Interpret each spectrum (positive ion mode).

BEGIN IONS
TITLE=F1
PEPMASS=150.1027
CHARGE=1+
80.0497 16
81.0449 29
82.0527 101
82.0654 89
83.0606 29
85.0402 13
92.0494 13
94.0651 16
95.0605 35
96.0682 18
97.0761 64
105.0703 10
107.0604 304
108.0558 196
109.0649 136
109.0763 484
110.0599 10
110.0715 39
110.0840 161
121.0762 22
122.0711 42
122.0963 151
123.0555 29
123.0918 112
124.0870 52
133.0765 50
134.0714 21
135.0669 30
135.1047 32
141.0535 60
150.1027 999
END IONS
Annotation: Ion formula C8H12N3+; adduct and structure open. Estimated probability 0.99. Eluted at 12.1 min.
Peak assignments: 81.0449 C4H5N2+ loss of C4H7N; 82.0654 C5H8N+ loss of C3H4N2; 83.0606 C4H7N2+ loss of C4H5N; 95.0605 C5H7N2+ loss of C3H5N; 97.0761 C5H9N2+ loss of C3H3N; 107.0604 C6H7N2+ loss of C2H5N; 108.0558 C5H6N3+ loss of C3H6; 109.0763 C6H9N2+ loss of C2H3N; 110.0715 C5H8N3+ loss of C3H4; 121.0762 C7H9N2+ loss of CH3N; 122.0711 C6H8N3+ loss of C2H4; 123.0918 C7H11N2+ loss of HCN; 124.0870 C6H10N3+ loss of C2H2; 133.0765 C8H9N2+ loss of NH3; 134.0714 C7H8N3+ loss of CH4; 150.1027 C8H12N3+ (precursor)

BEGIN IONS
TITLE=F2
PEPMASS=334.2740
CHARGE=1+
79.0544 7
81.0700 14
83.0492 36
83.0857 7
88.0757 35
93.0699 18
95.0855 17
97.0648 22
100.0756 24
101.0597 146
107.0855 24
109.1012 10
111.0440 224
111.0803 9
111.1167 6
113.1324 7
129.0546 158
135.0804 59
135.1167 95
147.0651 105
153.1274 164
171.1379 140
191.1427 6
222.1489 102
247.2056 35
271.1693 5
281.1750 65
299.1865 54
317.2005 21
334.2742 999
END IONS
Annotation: Ion C21H36NO2+, likely [M+H]+ of C21H35NO2; structure open. Likely class: Benzene and substituted derivatives. Estimated probability 0.90. Eluted at 8.6 min.
Peak assignments: 81.0700 C6H9+; 83.0492 C5H7O+; 88.0757 C4H10NO+; 93.0699 C7H9+; 95.0855 C7H11+; 97.0648 C6H9O+; 100.0756 C5H10NO+; 101.0597 C5H9O2+; 107.0855 C8H11+; 109.1012 C8H13+; 111.0440 C6H7O2+; 111.0803 C7H11O+; 135.0804 C9H11O+; 135.1167 C10H15+; 153.1274 C10H17O+; 171.1379 C10H19O2+; 222.1489 C13H20NO2+; 247.2056 C17H27O+ loss of C4H9NO; 334.2742 C21H36NO2+ (precursor)

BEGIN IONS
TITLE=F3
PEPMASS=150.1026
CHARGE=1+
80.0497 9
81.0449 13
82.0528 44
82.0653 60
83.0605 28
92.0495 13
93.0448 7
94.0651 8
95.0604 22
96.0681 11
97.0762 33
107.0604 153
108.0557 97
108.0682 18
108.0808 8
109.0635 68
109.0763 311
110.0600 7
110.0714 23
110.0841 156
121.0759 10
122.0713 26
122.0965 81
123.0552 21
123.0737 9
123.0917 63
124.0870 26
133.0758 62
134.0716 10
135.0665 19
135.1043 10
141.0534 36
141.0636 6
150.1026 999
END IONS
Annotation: Ion formula C8H12N3+; adduct and structure open. Estimated probability 0.99. Eluted at 13.0 min.
Peak assignments: 81.0449 C4H5N2+ loss of C4H7N; 82.0653 C5H8N+ loss of C3H4N2; 83.0605 C4H7N2+ loss of C4H5N; 92.0495 C6H6N+ loss of C2H6N2; 95.0604 C5H7N2+ loss of C3H5N; 97.0762 C5H9N2+ loss of C3H3N; 107.0604 C6H7N2+ loss of C2H5N; 108.0557 C5H6N3+ loss of C3H6; 109.0635 C5H7N3+•; 109.0763 C6H9N2+ loss of C2H3N; 110.0714 C5H8N3+ loss of C3H4; 122.0713 C6H8N3+ loss of C2H4; 123.0917 C7H11N2+ loss of HCN; 124.0870 C6H10N3+ loss of C2H2; 133.0758 C8H9N2+ loss of NH3; 150.1026 C8H12N3+ (precursor)

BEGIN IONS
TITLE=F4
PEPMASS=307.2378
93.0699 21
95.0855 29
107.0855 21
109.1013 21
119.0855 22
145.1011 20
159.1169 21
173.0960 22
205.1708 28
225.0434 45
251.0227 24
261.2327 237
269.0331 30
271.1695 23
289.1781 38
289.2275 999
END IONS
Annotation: Unknown. Eluted at 9.1 min.

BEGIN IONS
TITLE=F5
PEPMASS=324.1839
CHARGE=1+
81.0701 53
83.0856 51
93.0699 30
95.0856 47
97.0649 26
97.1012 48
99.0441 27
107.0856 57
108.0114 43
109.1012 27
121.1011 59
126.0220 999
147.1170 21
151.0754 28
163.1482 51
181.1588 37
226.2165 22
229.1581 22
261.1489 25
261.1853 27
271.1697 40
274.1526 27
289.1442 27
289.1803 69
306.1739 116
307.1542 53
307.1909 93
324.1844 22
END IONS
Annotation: Ion C14H30NO5S+, likely [M+H]+ of C14H29NO5S; structure open. Estimated probability 0.95. Eluted at 8.2 min.
Peak assignments: 81.0701 C6H9+; 83.0856 C6H11+; 95.0856 C7H11+; 97.1012 C7H13+; 107.0856 C8H11+; 108.0114 C2H6NO2S+; 121.1011 C9H13+; 126.0220 C2H8NO3S+; 163.1482 C12H19+; 306.1739 C14H28NO4S+ loss of H2O; 324.1844 C14H30NO5S+ (precursor)

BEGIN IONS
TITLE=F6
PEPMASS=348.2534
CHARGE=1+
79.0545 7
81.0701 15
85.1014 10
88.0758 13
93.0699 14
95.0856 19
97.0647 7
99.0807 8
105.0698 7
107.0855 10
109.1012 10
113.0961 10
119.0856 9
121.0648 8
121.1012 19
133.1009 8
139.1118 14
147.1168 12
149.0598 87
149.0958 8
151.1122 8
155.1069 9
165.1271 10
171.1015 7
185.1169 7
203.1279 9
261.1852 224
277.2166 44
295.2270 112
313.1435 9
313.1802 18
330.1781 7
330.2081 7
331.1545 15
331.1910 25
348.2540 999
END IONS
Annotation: Ion formula C21H34NO3+; adduct and structure open. Estimated probability 0.99. Eluted at 8.2 min.
Peak assignments: 81.0701 C6H9+; 85.1014 C6H13+; 88.0758 C4H10NO+; 93.0699 C7H9+; 95.0856 C7H11+; 107.0855 C8H11+; 109.1012 C8H13+; 113.0961 C7H13O+; 119.0856 C9H11+; 121.1012 C9H13+; 139.1118 C9H15O+; 147.1168 C11H15+; 149.0598 C9H9O2+; 165.1271 C11H17O+; 261.1852 C17H25O2+ loss of C4H9NO; 277.2166 C18H29O2+ loss of C3H5NO; 295.2270 C18H31O3+ loss of C3H3N; 348.2540 C21H34NO3+ (precursor)

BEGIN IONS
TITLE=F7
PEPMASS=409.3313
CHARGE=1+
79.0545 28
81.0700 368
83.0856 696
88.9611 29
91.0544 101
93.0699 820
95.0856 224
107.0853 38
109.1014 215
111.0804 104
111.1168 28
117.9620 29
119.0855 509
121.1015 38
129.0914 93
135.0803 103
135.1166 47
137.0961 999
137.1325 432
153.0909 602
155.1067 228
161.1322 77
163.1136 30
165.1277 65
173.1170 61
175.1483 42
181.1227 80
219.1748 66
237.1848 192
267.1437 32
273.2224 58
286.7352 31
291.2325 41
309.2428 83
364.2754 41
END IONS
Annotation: Ion formula C25H45O4+; adduct and structure open. Estimated probability 0.99. Eluted at 11.7 min.
Peak assignments: 81.0700 C6H9+; 83.0856 C6H11+; 91.0544 C7H7+; 93.0699 C7H9+; 95.0856 C7H11+; 109.1014 C8H13+; 111.0804 C7H11O+; 119.0855 C9H11+; 129.0914 C7H13O2+; 135.0803 C9H11O+; 135.1166 C10H15+; 137.0961 C9H13O+; 137.1325 C10H17+; 153.0909 C9H13O2+; 155.1067 C9H15O2+; 161.1322 C12H17+; 165.1277 C11H17O+; 173.1170 C9H17O3+; 175.1483 C13H19+; 181.1227 C11H17O2+; 219.1748 C15H23O+; 237.1848 C15H25O2+; 291.2325 C19H31O2+; 309.2428 C19H33O3+

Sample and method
Source given for the study: environmental samples
Mass spectrometer: Q Exactive
Study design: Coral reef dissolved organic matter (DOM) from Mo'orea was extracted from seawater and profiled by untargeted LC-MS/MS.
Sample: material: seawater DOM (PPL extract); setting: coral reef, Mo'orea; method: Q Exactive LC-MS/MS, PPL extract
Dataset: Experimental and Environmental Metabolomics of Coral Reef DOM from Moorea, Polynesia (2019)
